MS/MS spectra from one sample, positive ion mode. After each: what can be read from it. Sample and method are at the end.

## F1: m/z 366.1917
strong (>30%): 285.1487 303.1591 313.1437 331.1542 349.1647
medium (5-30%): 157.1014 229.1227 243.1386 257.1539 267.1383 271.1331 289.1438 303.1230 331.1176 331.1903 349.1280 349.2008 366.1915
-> Ion formula C19H28NO6+; adduct and structure open. Estimated probability 1.00. Elutes at 380 s.
Annotated peaks: m/z 157.1014 C12H13+; m/z 229.1227 C15H17O2+; m/z 243.1386 C16H19O2+; m/z 257.1539 C17H21O2+; m/z 267.1383 C18H19O2+ loss of CH9NO4; m/z 271.1331 C17H19O3+ loss of C2H9NO3; m/z 285.1487 C18H21O3+ loss of CH7NO3; m/z 289.1438 C17H21O4+ loss of C2H7NO2; m/z 303.1230 C17H19O5+ loss of C2H9NO; m/z 303.1591 C18H23O4+ loss of CH5NO2; m/z 313.1437 C19H21O4+ loss of 2 H2O + NH3; m/z 331.1542 C19H23O5+ loss of H2O + NH3; m/z 349.1647 C19H25O6+ loss of NH3; m/z 366.1915 precursor

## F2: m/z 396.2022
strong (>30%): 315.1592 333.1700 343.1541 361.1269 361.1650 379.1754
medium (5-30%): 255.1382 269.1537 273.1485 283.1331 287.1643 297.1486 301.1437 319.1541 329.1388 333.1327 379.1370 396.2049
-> Likely formula C20H26O7 ([M+NH4]+, ion C20H30NO7+). Estimated probability 0.99. Elutes at 370 s.
Annotated peaks: m/z 255.1382 C17H19O2+; m/z 269.1537 C18H21O2+; m/z 273.1485 C17H21O3+; m/z 283.1331 C18H19O3+; m/z 287.1643 C18H23O3+; m/z 297.1486 C19H21O3+ loss of CH9NO4; m/z 301.1437 C18H21O4+ loss of C2H9NO3; m/z 315.1592 C19H23O4+ loss of CH7NO3; m/z 319.1541 C18H23O5+ loss of C2H7NO2; m/z 329.1388 C19H21O5+ loss of CH9NO2; m/z 333.1327 C18H21O6+ loss of C2H9NO; m/z 333.1700 C19H25O5+ loss of CH5NO2; m/z 343.1541 C20H23O5+ loss of 2 H2O + NH3; m/z 361.1650 C20H25O6+ loss of H2O + NH3; m/z 379.1754 C20H27O7+ loss of NH3; m/z 396.2049 precursor

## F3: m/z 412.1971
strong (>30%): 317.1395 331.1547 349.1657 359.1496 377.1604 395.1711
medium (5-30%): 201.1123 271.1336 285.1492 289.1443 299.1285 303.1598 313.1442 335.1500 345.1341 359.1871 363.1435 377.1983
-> Likely formula C20H26O8 ([M+NH4]+, ion C20H30NO8+). Estimated probability 0.93. Elutes at 368 s.
Annotated peaks: m/z 201.1123 C10H17O4+; m/z 271.1336 C17H19O3+; m/z 285.1492 C18H21O3+; m/z 289.1443 C17H21O4+; m/z 299.1285 C18H19O4+; m/z 303.1598 C18H23O4+; m/z 313.1442 C19H21O4+ loss of CH9NO4; m/z 317.1395 C18H21O5+ loss of C2H9NO3; m/z 331.1547 C19H23O5+ loss of CH7NO3; m/z 335.1500 C18H23O6+ loss of C2H7NO2; m/z 345.1341 C19H21O6+ loss of CH9NO2; m/z 349.1657 C19H25O6+ loss of CH5NO2; m/z 359.1496 C20H23O6+ loss of 2 H2O + NH3; m/z 363.1435 C19H23O7+ loss of CH7NO; m/z 377.1604 C20H25O7+ loss of H2O + NH3; m/z 395.1711 C20H27O8+ loss of NH3

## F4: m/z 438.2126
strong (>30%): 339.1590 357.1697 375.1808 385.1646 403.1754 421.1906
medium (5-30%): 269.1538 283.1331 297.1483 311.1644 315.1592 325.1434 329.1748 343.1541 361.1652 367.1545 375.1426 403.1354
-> Likely formula C22H28O8 ([M+NH4]+, ion C22H32NO8+). Estimated probability 0.96. Elutes at 371 s.
Annotated peaks: m/z 269.1538 C18H21O2+; m/z 297.1483 C19H21O3+; m/z 311.1644 C20H23O3+; m/z 315.1592 C19H23O4+; m/z 325.1434 C20H21O4+; m/z 329.1748 C20H25O4+; m/z 339.1590 C21H23O4+ loss of CH9NO4; m/z 343.1541 C20H23O5+ loss of C2H9NO3; m/z 357.1697 C21H25O5+ loss of CH7NO3; m/z 361.1652 C20H25O6+ loss of C2H7NO2; m/z 367.1545 C22H23O5+ loss of H9NO3; m/z 375.1808 C21H27O6+ loss of CH5NO2; m/z 385.1646 C22H25O6+ loss of 2 H2O + NH3; m/z 403.1754 C22H27O7+ loss of H2O + NH3

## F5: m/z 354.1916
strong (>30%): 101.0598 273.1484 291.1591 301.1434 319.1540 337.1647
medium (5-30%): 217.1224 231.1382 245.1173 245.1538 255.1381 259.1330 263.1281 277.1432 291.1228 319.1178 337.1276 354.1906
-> Ion formula C18H28NO6+; adduct and structure open. Estimated probability 1.00. Elutes at 375 s.
Annotated peaks: m/z 101.0598 C5H9O2+; m/z 217.1224 C14H17O2+; m/z 231.1382 C15H19O2+; m/z 245.1173 C15H17O3+; m/z 245.1538 C16H21O2+; m/z 255.1381 C17H19O2+ loss of CH9NO4; m/z 259.1330 C16H19O3+ loss of C2H9NO3; m/z 263.1281 C15H19O4+ loss of C3H9NO2; m/z 273.1484 C17H21O3+ loss of CH7NO3; m/z 277.1432 C16H21O4+ loss of C2H7NO2; m/z 291.1228 C16H19O5+ loss of C2H9NO; m/z 291.1591 C17H23O4+ loss of CH5NO2; m/z 301.1434 C18H21O4+ loss of 2 H2O + NH3; m/z 319.1540 C18H23O5+ loss of H2O + NH3; m/z 337.1647 C18H25O6+ loss of NH3; m/z 354.1906 precursor

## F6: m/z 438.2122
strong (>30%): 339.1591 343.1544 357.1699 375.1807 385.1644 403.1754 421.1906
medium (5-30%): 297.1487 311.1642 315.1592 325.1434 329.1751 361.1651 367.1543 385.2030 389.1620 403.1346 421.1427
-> Likely formula C22H28O8 ([M+NH4]+, ion C22H32NO8+). Estimated probability 0.96. Elutes at 379 s.
Annotated peaks: m/z 297.1487 C19H21O3+; m/z 311.1642 C20H23O3+; m/z 315.1592 C19H23O4+; m/z 325.1434 C20H21O4+; m/z 329.1751 C20H25O4+; m/z 339.1591 C21H23O4+ loss of CH9NO4; m/z 343.1544 C20H23O5+ loss of C2H9NO3; m/z 357.1699 C21H25O5+ loss of CH7NO3; m/z 361.1651 C20H25O6+ loss of C2H7NO2; m/z 367.1543 C22H23O5+ loss of H9NO3; m/z 375.1807 C21H27O6+ loss of CH5NO2; m/z 385.1644 C22H25O6+ loss of 2 H2O + NH3; m/z 403.1754 C22H27O7+ loss of H2O + NH3

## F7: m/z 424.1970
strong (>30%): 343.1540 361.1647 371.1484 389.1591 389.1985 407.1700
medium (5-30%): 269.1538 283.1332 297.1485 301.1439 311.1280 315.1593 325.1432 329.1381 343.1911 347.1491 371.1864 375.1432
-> Likely formula C21H26O8 ([M+NH4]+, ion C21H30NO8+). Estimated probability 0.95. Elutes at 366 s.
Annotated peaks: m/z 269.1538 C18H21O2+; m/z 283.1332 C18H19O3+; m/z 297.1485 C19H21O3+; m/z 301.1439 C18H21O4+; m/z 311.1280 C19H19O4+; m/z 315.1593 C19H23O4+; m/z 325.1432 C20H21O4+ loss of CH9NO4; m/z 329.1381 C19H21O5+ loss of C2H9NO3; m/z 343.1540 C20H23O5+ loss of CH7NO3; m/z 347.1491 C19H23O6+ loss of C2H7NO2; m/z 361.1647 C20H25O6+ loss of CH5NO2; m/z 371.1484 C21H23O6+ loss of 2 H2O + NH3; m/z 375.1432 C20H23O7+ loss of CH7NO; m/z 389.1591 C21H25O7+ loss of H2O + NH3; m/z 407.1700 C21H27O8+ loss of NH3

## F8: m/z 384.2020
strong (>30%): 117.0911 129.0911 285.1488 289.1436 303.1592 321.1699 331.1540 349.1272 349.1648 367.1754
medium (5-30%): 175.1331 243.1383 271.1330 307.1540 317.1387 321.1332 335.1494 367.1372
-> Likely formula C19H26O7 ([M+NH4]+, ion C19H30NO7+). Estimated probability 0.97. Elutes at 376 s.
Annotated peaks: m/z 117.0911 C6H13O2+; m/z 129.0911 C7H13O2+; m/z 175.1331 C9H19O3+; m/z 243.1383 C16H19O2+; m/z 271.1330 C17H19O3+; m/z 285.1488 C18H21O3+ loss of CH9NO4; m/z 289.1436 C17H21O4+ loss of C2H9NO3; m/z 303.1592 C18H23O4+ loss of CH7NO3; m/z 307.1540 C17H23O5+ loss of C2H7NO2; m/z 317.1387 C18H21O5+ loss of CH9NO2; m/z 321.1332 C17H21O6+ loss of C2H9NO; m/z 321.1699 C18H25O5+ loss of CH5NO2; m/z 331.1540 C19H23O5+ loss of 2 H2O + NH3; m/z 335.1494 C18H23O6+ loss of CH7NO; m/z 349.1648 C19H25O6+ loss of H2O + NH3; m/z 367.1754 C19H27O7+ loss of NH3

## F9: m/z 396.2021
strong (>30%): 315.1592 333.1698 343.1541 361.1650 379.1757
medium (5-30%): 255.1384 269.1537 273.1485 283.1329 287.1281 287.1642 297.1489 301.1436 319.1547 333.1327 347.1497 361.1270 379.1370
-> Likely formula C20H26O7 ([M+NH4]+, ion C20H30NO7+). Estimated probability 0.99. Elutes at 377 s.
Annotated peaks: m/z 255.1384 C17H19O2+; m/z 269.1537 C18H21O2+; m/z 273.1485 C17H21O3+; m/z 283.1329 C18H19O3+; m/z 287.1281 C17H19O4+; m/z 287.1642 C18H23O3+; m/z 297.1489 C19H21O3+ loss of CH9NO4; m/z 301.1436 C18H21O4+ loss of C2H9NO3; m/z 315.1592 C19H23O4+ loss of CH7NO3; m/z 319.1547 C18H23O5+ loss of C2H7NO2; m/z 333.1327 C18H21O6+ loss of C2H9NO; m/z 333.1698 C19H25O5+ loss of CH5NO2; m/z 343.1541 C20H23O5+ loss of 2 H2O + NH3; m/z 347.1497 C19H23O6+ loss of CH7NO; m/z 361.1650 C20H25O6+ loss of H2O + NH3; m/z 379.1757 C20H27O7+ loss of NH3

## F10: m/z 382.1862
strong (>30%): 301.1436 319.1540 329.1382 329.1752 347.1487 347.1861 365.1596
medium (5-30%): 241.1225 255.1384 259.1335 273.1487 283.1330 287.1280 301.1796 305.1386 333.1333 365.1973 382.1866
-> Likely formula C19H24O7 ([M+NH4]+, ion C19H28NO7+). Estimated probability 0.95. Elutes at 371 s.
Annotated peaks: m/z 241.1225 C16H17O2+; m/z 255.1384 C17H19O2+; m/z 259.1335 C16H19O3+; m/z 273.1487 C17H21O3+; m/z 283.1330 C18H19O3+ loss of CH9NO4; m/z 287.1280 C17H19O4+ loss of C2H9NO3; m/z 301.1436 C18H21O4+ loss of CH7NO3; m/z 305.1386 C17H21O5+ loss of C2H7NO2; m/z 319.1540 C18H23O5+ loss of CH5NO2; m/z 329.1382 C19H21O5+ loss of 2 H2O + NH3; m/z 333.1333 C18H21O6+ loss of CH7NO; m/z 347.1487 C19H23O6+ loss of H2O + NH3; m/z 365.1596 C19H25O7+ loss of NH3; m/z 382.1866 precursor

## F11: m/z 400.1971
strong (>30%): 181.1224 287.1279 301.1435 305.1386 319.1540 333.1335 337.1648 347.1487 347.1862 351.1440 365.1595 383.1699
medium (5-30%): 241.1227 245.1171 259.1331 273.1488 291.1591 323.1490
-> Likely formula C19H26O8 ([M+NH4]+, ion C19H30NO8+). Estimated probability 0.94. Elutes at 369 s.
Annotated peaks: m/z 181.1224 C11H17O2+; m/z 241.1227 C16H17O2+; m/z 259.1331 C16H19O3+; m/z 273.1488 C17H21O3+; m/z 287.1279 C17H19O4+; m/z 291.1591 C17H23O4+; m/z 301.1435 C18H21O4+ loss of CH9NO4; m/z 305.1386 C17H21O5+ loss of C2H9NO3; m/z 319.1540 C18H23O5+ loss of CH7NO3; m/z 323.1490 C17H23O6+ loss of C2H7NO2; m/z 333.1335 C18H21O6+ loss of CH9NO2; m/z 337.1648 C18H25O6+ loss of CH5NO2; m/z 347.1487 C19H23O6+ loss of 2 H2O + NH3; m/z 351.1440 C18H23O7+ loss of CH7NO; m/z 365.1595 C19H25O7+ loss of H2O + NH3; m/z 383.1699 C19H27O8+ loss of NH3

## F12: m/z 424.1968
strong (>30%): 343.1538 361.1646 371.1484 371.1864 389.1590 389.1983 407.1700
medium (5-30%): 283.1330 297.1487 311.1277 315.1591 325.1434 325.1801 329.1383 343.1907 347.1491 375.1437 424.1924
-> Likely formula C21H26O8 ([M+NH4]+, ion C21H30NO8+). Estimated probability 0.95. Elutes at 371 s.
Annotated peaks: m/z 283.1330 C18H19O3+; m/z 297.1487 C19H21O3+; m/z 311.1277 C19H19O4+; m/z 315.1591 C19H23O4+; m/z 325.1434 C20H21O4+ loss of CH9NO4; m/z 329.1383 C19H21O5+ loss of C2H9NO3; m/z 343.1538 C20H23O5+ loss of CH7NO3; m/z 347.1491 C19H23O6+ loss of C2H7NO2; m/z 361.1646 C20H25O6+ loss of CH5NO2; m/z 371.1484 C21H23O6+ loss of 2 H2O + NH3; m/z 375.1437 C20H23O7+ loss of CH7NO; m/z 389.1590 C21H25O7+ loss of H2O + NH3; m/z 407.1700 C21H27O8+ loss of NH3; m/z 424.1924 precursor

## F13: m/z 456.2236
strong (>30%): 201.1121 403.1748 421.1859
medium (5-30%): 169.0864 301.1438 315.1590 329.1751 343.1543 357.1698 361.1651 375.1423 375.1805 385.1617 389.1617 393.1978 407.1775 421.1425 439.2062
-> Likely formula C22H30O9 ([M+NH4]+, ion C22H34NO9+). Estimated probability 0.95. Elutes at 378 s.
Annotated peaks: m/z 169.0864 C9H13O3+; m/z 201.1121 C10H17O4+; m/z 315.1590 C19H23O4+; m/z 329.1751 C20H25O4+; m/z 343.1543 C20H23O5+; m/z 357.1698 C21H25O5+ loss of CH9NO4; m/z 361.1651 C20H25O6+ loss of C2H9NO3; m/z 375.1805 C21H27O6+ loss of CH7NO3; m/z 403.1748 C22H27O7+ loss of 2 H2O + NH3; m/z 421.1859 C22H29O8+ loss of H2O + NH3

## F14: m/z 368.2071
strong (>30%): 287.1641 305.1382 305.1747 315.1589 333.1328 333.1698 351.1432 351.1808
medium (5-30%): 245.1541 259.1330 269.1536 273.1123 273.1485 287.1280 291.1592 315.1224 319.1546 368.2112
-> Likely formula C19H26O6 ([M+NH4]+, ion C19H30NO6+). Estimated probability 0.98. Elutes at 376 s.
Annotated peaks: m/z 245.1541 C16H21O2+; m/z 259.1330 C16H19O3+; m/z 269.1536 C18H21O2+ loss of CH9NO4; m/z 273.1123 C16H17O4+ loss of C3H13NO2; m/z 273.1485 C17H21O3+ loss of C2H9NO3; m/z 287.1280 C17H19O4+ loss of C2H11NO2; m/z 287.1641 C18H23O3+ loss of CH7NO3; m/z 291.1592 C17H23O4+ loss of C2H7NO2; m/z 305.1382 C17H21O5+ loss of C2H9NO; m/z 305.1747 C18H25O4+ loss of CH5NO2; m/z 315.1589 C19H23O4+ loss of 2 H2O + NH3; m/z 319.1546 C18H23O5+ loss of CH7NO; m/z 333.1698 C19H25O5+ loss of H2O + NH3; m/z 351.1808 C19H27O6+ loss of NH3; m/z 368.2112 precursor

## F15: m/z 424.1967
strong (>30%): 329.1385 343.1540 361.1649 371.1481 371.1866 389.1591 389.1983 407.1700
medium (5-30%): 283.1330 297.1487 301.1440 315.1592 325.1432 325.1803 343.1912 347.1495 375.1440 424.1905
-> Likely formula C21H26O8 ([M+NH4]+, ion C21H30NO8+). Estimated probability 0.95. Elutes at 378 s.
Annotated peaks: m/z 283.1330 C18H19O3+; m/z 297.1487 C19H21O3+; m/z 301.1440 C18H21O4+; m/z 315.1592 C19H23O4+; m/z 325.1432 C20H21O4+ loss of CH9NO4; m/z 329.1385 C19H21O5+ loss of C2H9NO3; m/z 343.1540 C20H23O5+ loss of CH7NO3; m/z 347.1495 C19H23O6+ loss of C2H7NO2; m/z 361.1649 C20H25O6+ loss of CH5NO2; m/z 375.1440 C20H23O7+ loss of CH7NO; m/z 389.1591 C21H25O7+ loss of H2O + NH3; m/z 407.1700 C21H27O8+ loss of NH3

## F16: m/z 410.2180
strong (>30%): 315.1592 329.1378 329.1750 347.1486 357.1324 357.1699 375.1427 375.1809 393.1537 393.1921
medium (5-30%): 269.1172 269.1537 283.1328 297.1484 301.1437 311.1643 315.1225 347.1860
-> Likely formula C21H28O7 ([M+NH4]+, ion C21H32NO7+). Estimated probability 0.98. Elutes at 381 s.
Annotated peaks: m/z 269.1537 C18H21O2+; m/z 283.1328 C18H19O3+; m/z 297.1484 C19H21O3+; m/z 301.1437 C18H21O4+; m/z 311.1643 C20H23O3+ loss of CH9NO4; m/z 315.1225 C18H19O5+ loss of C3H13NO2; m/z 315.1592 C19H23O4+ loss of C2H9NO3; m/z 329.1378 C19H21O5+ loss of C2H11NO2; m/z 329.1750 C20H25O4+ loss of CH7NO3; m/z 347.1486 C19H23O6+ loss of C2H9NO; m/z 347.1860 C20H27O5+ loss of CH5NO2; m/z 357.1699 C21H25O5+ loss of 2 H2O + NH3; m/z 375.1809 C21H27O6+ loss of H2O + NH3; m/z 393.1921 C21H29O7+ loss of NH3

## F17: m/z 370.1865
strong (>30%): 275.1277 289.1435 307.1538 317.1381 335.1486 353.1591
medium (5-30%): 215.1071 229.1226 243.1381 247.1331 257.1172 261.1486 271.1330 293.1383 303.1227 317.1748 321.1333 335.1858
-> Likely formula C18H24O7 ([M+NH4]+, ion C18H28NO7+). Estimated probability 0.99. Elutes at 373 s.
Annotated peaks: m/z 229.1226 C15H17O2+; m/z 243.1381 C16H19O2+; m/z 247.1331 C15H19O3+; m/z 257.1172 C16H17O3+; m/z 261.1486 C16H21O3+; m/z 271.1330 C17H19O3+ loss of CH9NO4; m/z 275.1277 C16H19O4+ loss of C2H9NO3; m/z 289.1435 C17H21O4+ loss of CH7NO3; m/z 293.1383 C16H21O5+ loss of C2H7NO2; m/z 303.1227 C17H19O5+ loss of CH9NO2; m/z 307.1538 C17H23O5+ loss of CH5NO2; m/z 317.1381 C18H21O5+ loss of 2 H2O + NH3; m/z 321.1333 C17H21O6+ loss of CH7NO; m/z 335.1486 C18H23O6+ loss of H2O + NH3; m/z 353.1591 C18H25O7+ loss of NH3

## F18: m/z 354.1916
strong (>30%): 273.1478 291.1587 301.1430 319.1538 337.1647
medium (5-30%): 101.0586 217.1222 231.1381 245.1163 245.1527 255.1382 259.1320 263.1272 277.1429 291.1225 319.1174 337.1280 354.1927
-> Likely formula C18H24O6 ([M+NH4]+, ion C18H28NO6+). Estimated probability 0.98. Elutes at 369 s.
Annotated peaks: m/z 217.1222 C14H17O2+; m/z 231.1381 C15H19O2+; m/z 255.1382 C17H19O2+ loss of CH9NO4; m/z 263.1272 C15H19O4+ loss of C3H9NO2; m/z 277.1429 C16H21O4+ loss of C2H7NO2; m/z 291.1225 C16H19O5+ loss of C2H9NO; m/z 291.1587 C17H23O4+ loss of CH5NO2; m/z 301.1430 C18H21O4+ loss of 2 H2O + NH3; m/z 319.1538 C18H23O5+ loss of H2O + NH3; m/z 337.1647 C18H25O6+ loss of NH3; m/z 354.1927 precursor

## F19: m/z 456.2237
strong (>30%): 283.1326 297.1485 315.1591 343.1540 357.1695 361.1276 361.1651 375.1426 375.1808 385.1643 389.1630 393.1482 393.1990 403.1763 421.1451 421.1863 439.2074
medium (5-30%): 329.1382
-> Ion formula C22H34NO9+; adduct and structure open. Estimated probability 1.00. Elutes at 367 s.
Annotated peaks: m/z 297.1485 C19H21O3+; m/z 315.1591 C19H23O4+; m/z 329.1382 C19H21O5+; m/z 343.1540 C20H23O5+; m/z 357.1695 C21H25O5+ loss of CH9NO4; m/z 361.1276 C19H21O7+ loss of C3H13NO2; m/z 361.1651 C20H25O6+ loss of C2H9NO3; m/z 375.1808 C21H27O6+ loss of CH7NO3; m/z 385.1643 C22H25O6+ loss of H9NO3; m/z 403.1763 C22H27O7+ loss of 2 H2O + NH3; m/z 421.1863 C22H29O8+ loss of H2O + NH3

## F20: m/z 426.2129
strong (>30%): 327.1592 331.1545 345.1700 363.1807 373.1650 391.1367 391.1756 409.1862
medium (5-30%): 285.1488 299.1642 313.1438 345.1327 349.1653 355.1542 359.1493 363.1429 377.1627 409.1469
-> Likely formula C21H28O8 ([M+NH4]+, ion C21H32NO8+). Estimated probability 0.97. Elutes at 366 s.
Annotated peaks: m/z 285.1488 C18H21O3+; m/z 299.1642 C19H23O3+; m/z 313.1438 C19H21O4+; m/z 327.1592 C20H23O4+ loss of CH9NO4; m/z 331.1545 C19H23O5+ loss of C2H9NO3; m/z 345.1327 C19H21O6+ loss of C2H11NO2; m/z 345.1700 C20H25O5+ loss of CH7NO3; m/z 349.1653 C19H25O6+ loss of C2H7NO2; m/z 355.1542 C21H23O5+ loss of H9NO3; m/z 359.1493 C20H23O6+ loss of CH9NO2; m/z 363.1807 C20H27O6+ loss of CH5NO2; m/z 373.1650 C21H25O6+ loss of 2 H2O + NH3; m/z 391.1756 C21H27O7+ loss of H2O + NH3; m/z 409.1862 C21H29O8+ loss of NH3

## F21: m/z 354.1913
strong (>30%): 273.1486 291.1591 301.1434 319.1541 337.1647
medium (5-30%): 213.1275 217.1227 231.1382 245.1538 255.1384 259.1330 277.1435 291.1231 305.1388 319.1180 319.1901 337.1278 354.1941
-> Likely formula C18H24O6 ([M+NH4]+, ion C18H28NO6+). Estimated probability 0.98. Elutes at 382 s.
Annotated peaks: m/z 213.1275 C15H17O+; m/z 217.1227 C14H17O2+; m/z 231.1382 C15H19O2+; m/z 245.1538 C16H21O2+; m/z 255.1384 C17H19O2+ loss of CH9NO4; m/z 259.1330 C16H19O3+ loss of C2H9NO3; m/z 273.1486 C17H21O3+ loss of CH7NO3; m/z 277.1435 C16H21O4+ loss of C2H7NO2; m/z 291.1231 C16H19O5+ loss of C2H9NO; m/z 291.1591 C17H23O4+ loss of CH5NO2; m/z 301.1434 C18H21O4+ loss of 2 H2O + NH3; m/z 305.1388 C17H21O5+ loss of CH7NO; m/z 319.1541 C18H23O5+ loss of H2O + NH3; m/z 337.1647 C18H25O6+ loss of NH3; m/z 354.1941 precursor

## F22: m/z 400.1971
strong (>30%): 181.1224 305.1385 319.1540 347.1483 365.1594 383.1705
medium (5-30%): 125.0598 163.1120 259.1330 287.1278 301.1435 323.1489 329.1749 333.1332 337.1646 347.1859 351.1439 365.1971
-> Likely formula C19H26O8 ([M+NH4]+, ion C19H30NO8+). Estimated probability 0.99. Elutes at 381 s.
Annotated peaks: m/z 125.0598 C7H9O2+; m/z 163.1120 C11H15O+; m/z 181.1224 C11H17O2+; m/z 259.1330 C16H19O3+; m/z 287.1278 C17H19O4+; m/z 301.1435 C18H21O4+ loss of CH9NO4; m/z 305.1385 C17H21O5+ loss of C2H9NO3; m/z 319.1540 C18H23O5+ loss of CH7NO3; m/z 323.1489 C17H23O6+ loss of C2H7NO2; m/z 333.1332 C18H21O6+ loss of CH9NO2; m/z 337.1646 C18H25O6+ loss of CH5NO2; m/z 347.1483 C19H23O6+ loss of 2 H2O + NH3; m/z 351.1439 C18H23O7+ loss of CH7NO; m/z 365.1594 C19H25O7+ loss of H2O + NH3; m/z 383.1705 C19H27O8+ loss of NH3

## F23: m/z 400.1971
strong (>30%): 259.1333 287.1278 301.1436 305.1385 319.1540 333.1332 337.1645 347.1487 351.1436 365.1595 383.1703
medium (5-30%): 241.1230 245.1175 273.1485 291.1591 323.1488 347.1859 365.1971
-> Likely formula C19H26O8 ([M+NH4]+, ion C19H30NO8+). Estimated probability 0.98. Elutes at 375 s.
Annotated peaks: m/z 241.1230 C16H17O2+; m/z 259.1333 C16H19O3+; m/z 273.1485 C17H21O3+; m/z 287.1278 C17H19O4+; m/z 291.1591 C17H23O4+; m/z 301.1436 C18H21O4+ loss of CH9NO4; m/z 305.1385 C17H21O5+ loss of C2H9NO3; m/z 319.1540 C18H23O5+ loss of CH7NO3; m/z 323.1488 C17H23O6+ loss of C2H7NO2; m/z 333.1332 C18H21O6+ loss of CH9NO2; m/z 337.1645 C18H25O6+ loss of CH5NO2; m/z 347.1487 C19H23O6+ loss of 2 H2O + NH3; m/z 351.1436 C18H23O7+ loss of CH7NO; m/z 365.1595 C19H25O7+ loss of H2O + NH3; m/z 383.1703 C19H27O8+ loss of NH3

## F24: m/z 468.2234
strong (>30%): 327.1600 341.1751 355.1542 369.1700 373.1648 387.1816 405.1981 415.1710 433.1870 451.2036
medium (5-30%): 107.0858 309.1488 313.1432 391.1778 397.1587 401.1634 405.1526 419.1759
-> Likely formula C23H30O9 ([M+NH4]+, ion C23H34NO9+). Estimated probability 0.94. Elutes at 378 s.
Annotated peaks: m/z 107.0858 C8H11+; m/z 309.1488 C20H21O3+; m/z 327.1600 C20H23O4+; m/z 341.1751 C21H25O4+; m/z 355.1542 C21H23O5+; m/z 369.1700 C22H25O5+ loss of CH9NO4; m/z 373.1648 C21H25O6+ loss of C2H9NO3; m/z 387.1816 C22H27O6+ loss of CH7NO3; m/z 433.1870 C23H29O8+ loss of H2O + NH3

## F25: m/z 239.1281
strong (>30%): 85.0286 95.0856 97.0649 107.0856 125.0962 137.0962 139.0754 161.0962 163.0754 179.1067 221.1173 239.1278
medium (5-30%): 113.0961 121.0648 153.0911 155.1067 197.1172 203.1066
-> Ion formula C13H19O4+; adduct and structure open. Estimated probability 1.00. Elutes at 365 s.
Annotated peaks: m/z 85.0286 C4H5O2+; m/z 95.0856 C7H11+; m/z 97.0649 C6H9O+; m/z 107.0856 C8H11+; m/z 113.0961 C7H13O+; m/z 121.0648 C8H9O+; m/z 125.0962 C8H13O+; m/z 137.0962 C9H13O+; m/z 139.0754 C8H11O2+; m/z 153.0911 C9H13O2+ loss of C4H6O2; m/z 155.1067 C9H15O2+ loss of C4H4O2; m/z 161.0962 C11H13O+ loss of C2H6O3; m/z 163.0754 C10H11O2+ loss of C3H8O2; m/z 179.1067 C11H15O2+ loss of C2H4O2; m/z 197.1172 C11H17O3+ loss of C2H2O; m/z 203.1066 C13H15O2+ loss of 2 H2O; m/z 221.1173 C13H17O3+ loss of H2O; m/z 239.1278 precursor

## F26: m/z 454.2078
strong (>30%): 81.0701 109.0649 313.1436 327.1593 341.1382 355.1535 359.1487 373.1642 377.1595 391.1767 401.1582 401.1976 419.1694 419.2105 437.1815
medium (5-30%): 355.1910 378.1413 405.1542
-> Likely formula C22H28O9 ([M+NH4]+, ion C22H32NO9+). Estimated probability 0.96. Elutes at 370 s.
Annotated peaks: m/z 81.0701 C6H9+; m/z 109.0649 C7H9O+; m/z 313.1436 C19H21O4+; m/z 327.1593 C20H23O4+; m/z 341.1382 C20H21O5+; m/z 355.1535 C21H23O5+ loss of CH9NO4; m/z 359.1487 C20H23O6+ loss of C2H9NO3; m/z 373.1642 C21H25O6+ loss of CH7NO3; m/z 377.1595 C20H25O7+ loss of C2H7NO2; m/z 405.1542 C21H25O8+ loss of CH7NO; m/z 419.1694 C22H27O8+ loss of H2O + NH3; m/z 437.1815 C22H29O9+ loss of NH3

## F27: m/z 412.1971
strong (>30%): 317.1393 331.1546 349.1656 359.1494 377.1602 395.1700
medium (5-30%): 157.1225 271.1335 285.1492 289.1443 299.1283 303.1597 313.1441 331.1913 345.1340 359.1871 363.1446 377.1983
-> Likely formula C20H26O8 ([M+NH4]+, ion C20H30NO8+). Estimated probability 0.96. Elutes at 380 s.
Annotated peaks: m/z 157.1225 C9H17O2+; m/z 271.1335 C17H19O3+; m/z 285.1492 C18H21O3+; m/z 289.1443 C17H21O4+; m/z 299.1283 C18H19O4+; m/z 303.1597 C18H23O4+; m/z 313.1441 C19H21O4+ loss of CH9NO4; m/z 317.1393 C18H21O5+ loss of C2H9NO3; m/z 331.1546 C19H23O5+ loss of CH7NO3; m/z 345.1340 C19H21O6+ loss of CH9NO2; m/z 349.1656 C19H25O6+ loss of CH5NO2; m/z 359.1494 C20H23O6+ loss of 2 H2O + NH3; m/z 363.1446 C19H23O7+ loss of CH7NO; m/z 377.1602 C20H25O7+ loss of H2O + NH3; m/z 395.1700 C20H27O8+ loss of NH3

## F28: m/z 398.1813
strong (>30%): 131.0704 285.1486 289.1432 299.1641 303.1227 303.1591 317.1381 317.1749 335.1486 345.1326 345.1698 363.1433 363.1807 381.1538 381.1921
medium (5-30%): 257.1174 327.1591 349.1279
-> Likely formula C19H24O8 ([M+NH4]+, ion C19H28NO8+). Estimated probability 0.96. Elutes at 373 s.
Annotated peaks: m/z 131.0704 C6H11O3+; m/z 257.1174 C16H17O3+; m/z 285.1486 C18H21O3+; m/z 289.1432 C17H21O4+; m/z 303.1227 C17H19O5+ loss of C2H9NO3; m/z 303.1591 C18H23O4+ loss of CH5NO4; m/z 317.1381 C18H21O5+ loss of CH7NO3; m/z 335.1486 C18H23O6+ loss of CH5NO2; m/z 345.1326 C19H21O6+ loss of 2 H2O + NH3; m/z 349.1279 C18H21O7+ loss of CH7NO; m/z 363.1433 C19H23O7+ loss of H2O + NH3; m/z 381.1538 C19H25O8+ loss of NH3

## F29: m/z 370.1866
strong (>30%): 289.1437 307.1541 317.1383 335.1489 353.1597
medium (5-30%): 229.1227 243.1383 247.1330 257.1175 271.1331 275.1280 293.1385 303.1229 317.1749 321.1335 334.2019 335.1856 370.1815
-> Likely formula C18H24O7 ([M+NH4]+, ion C18H28NO7+). Estimated probability 0.97. Elutes at 367 s.
Annotated peaks: m/z 229.1227 C15H17O2+; m/z 243.1383 C16H19O2+; m/z 247.1330 C15H19O3+; m/z 257.1175 C16H17O3+; m/z 271.1331 C17H19O3+ loss of CH9NO4; m/z 275.1280 C16H19O4+ loss of C2H9NO3; m/z 289.1437 C17H21O4+ loss of CH7NO3; m/z 293.1385 C16H21O5+ loss of C2H7NO2; m/z 303.1229 C17H19O5+ loss of CH9NO2; m/z 307.1541 C17H23O5+ loss of CH5NO2; m/z 317.1383 C18H21O5+ loss of 2 H2O + NH3; m/z 321.1335 C17H21O6+ loss of CH7NO; m/z 335.1489 C18H23O6+ loss of H2O + NH3; m/z 353.1597 C18H25O7+ loss of NH3

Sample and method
Source given for the study: Ocean Environmental Samples
Acquired on: Q Exactive
Sample metadata: method: Q Exactive LC-MS
Title: 220420 PlumesBlooms EnvMetabOrbi
